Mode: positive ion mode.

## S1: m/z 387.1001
137.0057; 100% C7H5OS+
132.0444; 20% C8H6NO+
238.0536; 19% C11H12NO3S+
220.0431; 11% C11H10NO2S+
190.0326; 9%
387.1017; 9% C19H19N2O5S+ precursor
138.0091; 8%
270.0589; 8% C15H12NO2S+
248.0383; 6% C12H10NO3S+
150.0551; 6% C8H8NO2+
139.0016; 5%
131.0163; 4% C5H7O2S+
309.0692; 4% C17H13N2O2S+ (C2H6O3 lost)
236.0708; 4%
369.0908; 4%
250.0538; 4%
120.0446; 3%
204.0660; 3%
293.0928; 3%
239.0568; 3%
111.0805; 2%
171.0591; 2%
ID: Ion C19H19N2O5S+, likely [M+H]+ of C19H18N2O5S; structure open. RT 1298 s.

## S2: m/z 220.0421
202.0323; 100% C11H8NOS+ (H2O lost)
220.0431; 56% C11H10NO2S+ precursor
174.0549; 23% C10H8NO2+ (CH2S lost)
169.0524; 22% C11H7NO+•
203.0356; 16%
156.0450; 15% C10H6NO+ (CH4OS lost)
187.0627; 11% C11H9NO2+•
174.0376; 6% C10H8NS+ (CH2O2 lost)
192.0485; 5% C10H10NOS+ (CO lost)
178.0318; 4% C9H8NOS+ (C2H2O lost)
204.0294; 4%
175.0585; 4%
120.0447; 4% C7H6NO+ (C4H4OS lost)
84.0095; 4%
170.0549; 3%
200.0168; 3%
157.0489; 2%
ID: Ion formula C11H10NO2S+; adduct and structure open. RT 1298 s.

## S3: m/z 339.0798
202.0323; 100% C11H8NOS+
220.0429; 39% C11H10NO2S+
174.0551; 26% C10H8NO2+
203.0356; 14%
156.0445; 12% C10H6NO+
321.0694; 7% C18H13N2O2S+ (H2O lost)
221.0462; 5%
204.0285; 5%
175.0586; 3%
224.0380; 2%
222.0394; 2%
ID: Ion C18H15N2O3S+, likely [M+H]+ of C18H14N2O3S; structure open. Likely class: Benzene and substituted derivatives. RT 1296 s.

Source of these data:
Source: Pseudomonas aeruginosa
Acquired on: maXis
Preparation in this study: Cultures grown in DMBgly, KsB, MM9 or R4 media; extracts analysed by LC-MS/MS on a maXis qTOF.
Sample metadata: medium: DMBgly; strain: TUEPA
Study: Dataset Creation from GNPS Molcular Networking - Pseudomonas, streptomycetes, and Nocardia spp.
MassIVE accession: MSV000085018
